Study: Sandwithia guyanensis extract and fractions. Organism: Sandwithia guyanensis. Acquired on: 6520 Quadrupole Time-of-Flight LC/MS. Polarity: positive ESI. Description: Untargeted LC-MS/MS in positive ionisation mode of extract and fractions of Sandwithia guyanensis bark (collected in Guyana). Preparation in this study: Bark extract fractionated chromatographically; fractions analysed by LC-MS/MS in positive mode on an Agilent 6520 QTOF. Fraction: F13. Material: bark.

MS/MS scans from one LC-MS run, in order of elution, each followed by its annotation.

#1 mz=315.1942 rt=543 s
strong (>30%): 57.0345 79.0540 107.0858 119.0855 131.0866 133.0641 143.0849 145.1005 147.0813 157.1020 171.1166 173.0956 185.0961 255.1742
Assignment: Main product ions: 255.1742 C18H23O+, 173.0956 C12H13O+, 157.1020 C12H13+, 143.0849 C11H11+, 107.0858 C8H11+, 79.0540 C6H7+. Ion formula C20H27O3+; adduct and structure open.

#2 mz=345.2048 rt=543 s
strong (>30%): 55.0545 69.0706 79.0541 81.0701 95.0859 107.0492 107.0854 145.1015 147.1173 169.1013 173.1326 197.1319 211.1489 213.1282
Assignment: Fragment formulas: 197.1319 C15H17+, 145.1015 C11H13+, 107.0854 C8H11+, 107.0492 C7H7O+, 81.0701 C6H9+, 69.0706 C5H9+. Likely formula C21H28O4 ([M+H]+, ion C21H29O4+).

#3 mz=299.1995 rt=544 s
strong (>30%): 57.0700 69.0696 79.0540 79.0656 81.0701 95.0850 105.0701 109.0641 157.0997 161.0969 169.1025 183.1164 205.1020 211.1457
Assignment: Ion formula C20H27O2+; adduct and structure open.
Structure candidates for C20H26O2 [M+H]+, most likely first: Norethindrone, C#CC1(O)CCC2C3CCC4=CC(=O)CCC4C3CCC21C: 0.16; other: 0.84

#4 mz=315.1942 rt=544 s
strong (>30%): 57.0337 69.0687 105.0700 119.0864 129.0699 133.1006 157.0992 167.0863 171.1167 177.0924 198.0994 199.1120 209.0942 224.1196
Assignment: Ion formula C20H27O3+; adduct and structure open.

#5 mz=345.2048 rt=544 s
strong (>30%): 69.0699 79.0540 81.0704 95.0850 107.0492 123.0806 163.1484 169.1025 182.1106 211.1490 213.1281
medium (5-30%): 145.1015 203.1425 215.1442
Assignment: Likely formula C21H28O4 ([M+H]+, ion C21H29O4+).

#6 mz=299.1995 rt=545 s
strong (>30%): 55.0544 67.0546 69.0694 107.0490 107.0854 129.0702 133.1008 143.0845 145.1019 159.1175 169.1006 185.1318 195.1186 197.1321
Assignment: Ion formula C20H27O2+; adduct and structure open.

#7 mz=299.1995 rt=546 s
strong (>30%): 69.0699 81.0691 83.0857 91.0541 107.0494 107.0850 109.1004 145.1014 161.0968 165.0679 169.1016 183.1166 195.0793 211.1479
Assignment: Ion formula C20H27O2+; adduct and structure open.

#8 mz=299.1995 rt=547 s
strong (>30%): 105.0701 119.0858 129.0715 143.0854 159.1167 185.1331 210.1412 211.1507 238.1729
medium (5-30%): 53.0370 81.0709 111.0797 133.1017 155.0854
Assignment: Fragments: 185.1331 C14H17+, 159.1167 C12H15+, 105.0701 C8H9+. Ion formula C20H27O2+; adduct and structure open.

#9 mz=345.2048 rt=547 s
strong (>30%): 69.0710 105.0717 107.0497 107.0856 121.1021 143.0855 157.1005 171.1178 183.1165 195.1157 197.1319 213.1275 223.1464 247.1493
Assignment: Fragments: 197.1319 C15H17+, 171.1178 C13H15+, 157.1005 C12H13+, 143.0855 C11H11+, 107.0856 C8H11+, 107.0497 C7H7O+. Ion formula C21H29O4+; adduct and structure open.

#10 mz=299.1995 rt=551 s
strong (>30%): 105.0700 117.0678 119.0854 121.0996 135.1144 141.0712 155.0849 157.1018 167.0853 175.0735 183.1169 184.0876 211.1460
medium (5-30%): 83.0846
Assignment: Ion formula C20H27O2+; adduct and structure open.

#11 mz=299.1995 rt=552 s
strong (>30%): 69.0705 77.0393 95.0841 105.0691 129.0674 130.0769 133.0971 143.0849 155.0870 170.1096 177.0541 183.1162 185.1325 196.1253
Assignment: Fragment formulas: 185.1325 C14H17+, 105.0691 C8H9+, 77.0393 C6H5+. Ion formula C20H27O2+; adduct and structure open.
Structure candidates for C20H26O2 [M+H]+, most likely first: Norethindrone, C#CC1(O)CCC2C3CCC4=CC(=O)CCC4C3CCC21C: 0.29; other: 0.71

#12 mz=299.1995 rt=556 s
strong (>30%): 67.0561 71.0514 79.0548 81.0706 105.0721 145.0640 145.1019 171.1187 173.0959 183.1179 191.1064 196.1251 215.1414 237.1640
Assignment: Ion formula C20H27O2+; adduct and structure open.
Structure candidates for C20H26O2 [M+H]+, most likely first: Norethindrone, C#CC1(O)CCC2C3CCC4=CC(=O)CCC4C3CCC21C: 0.06; Norethynodrel, C#CC1(O)CCC2C3CCC4=C(CCC(=O)C4)C3CCC21C: 0.05; other: 0.89

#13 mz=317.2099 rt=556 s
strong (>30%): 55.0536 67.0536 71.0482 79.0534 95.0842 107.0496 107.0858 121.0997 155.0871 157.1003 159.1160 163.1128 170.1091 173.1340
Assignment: Ion formula C20H29O3+; adduct and structure open.

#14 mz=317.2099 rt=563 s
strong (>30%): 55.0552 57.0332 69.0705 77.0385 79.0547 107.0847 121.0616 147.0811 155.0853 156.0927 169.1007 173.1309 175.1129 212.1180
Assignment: Ion formula C20H29O3+; adduct and structure open.
Structure candidates for C20H28O3 [M+H]+, most likely first: Petasin, C=C(C)C1CC2(C)C(=CC1=O)CCC(OC(=O)C(C)=CC)C2C: 0.31; CC12CCC(=O)C=C1CCC1C2C(=O)CC2(C)C1CCC2(C)O: 0.06; CC12CCC(=O)C=C1CCC1C2C(O)CC2(C)C(O)CC=CC12: 0.03; other: 0.60

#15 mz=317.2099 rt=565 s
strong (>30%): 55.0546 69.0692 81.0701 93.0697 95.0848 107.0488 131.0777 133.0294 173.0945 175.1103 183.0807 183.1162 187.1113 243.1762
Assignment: Main product ions: 183.1162 C14H15+, 95.0848 C7H11+, 93.0697 C7H9+, 69.0692 C5H9+. Ion formula C20H29O3+; adduct and structure open.
Structure candidates for C20H28O3 [M+H]+, most likely first: hydroxyretinoate, CC(C=CC1=C(C)C(O)CCC1(C)C)=CC=CC(C)=CC(=O)O: 0.06; 5,6-epoxyretinoate, CC(C=CC12OC1(C)CCCC2(C)C)=CC=CC(C)=CC(=O)O: 0.04; other: 0.90

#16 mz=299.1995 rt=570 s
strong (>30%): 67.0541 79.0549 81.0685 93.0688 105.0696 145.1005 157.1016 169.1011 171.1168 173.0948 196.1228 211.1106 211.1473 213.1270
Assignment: Ion formula C20H27O2+; adduct and structure open.

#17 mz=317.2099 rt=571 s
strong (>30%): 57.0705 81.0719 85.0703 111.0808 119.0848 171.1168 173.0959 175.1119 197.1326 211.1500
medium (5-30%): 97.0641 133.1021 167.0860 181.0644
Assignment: Fragments: 197.1326 C15H17+, 57.0705 C4H9+. Ion formula C20H29O3+; adduct and structure open.

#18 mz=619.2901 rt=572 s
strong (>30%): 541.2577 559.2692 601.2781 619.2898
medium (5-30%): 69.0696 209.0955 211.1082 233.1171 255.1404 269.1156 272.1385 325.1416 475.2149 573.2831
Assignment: Main product ions: 601.2781 C27H35F2N10O4+, 559.2692 C25H33F2N10O3+. Ion C27H37F2N10O5+; neutral C27H36F2N10O5, RDBE 14; structure open.

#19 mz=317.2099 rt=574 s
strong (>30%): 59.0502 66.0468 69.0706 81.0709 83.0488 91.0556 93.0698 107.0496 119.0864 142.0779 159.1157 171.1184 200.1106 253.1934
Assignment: Ion formula C20H29O3+; adduct and structure open.

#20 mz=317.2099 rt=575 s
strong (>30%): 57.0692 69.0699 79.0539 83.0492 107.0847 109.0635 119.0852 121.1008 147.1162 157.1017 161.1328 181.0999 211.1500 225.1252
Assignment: Ion formula C20H29O3+; adduct and structure open.
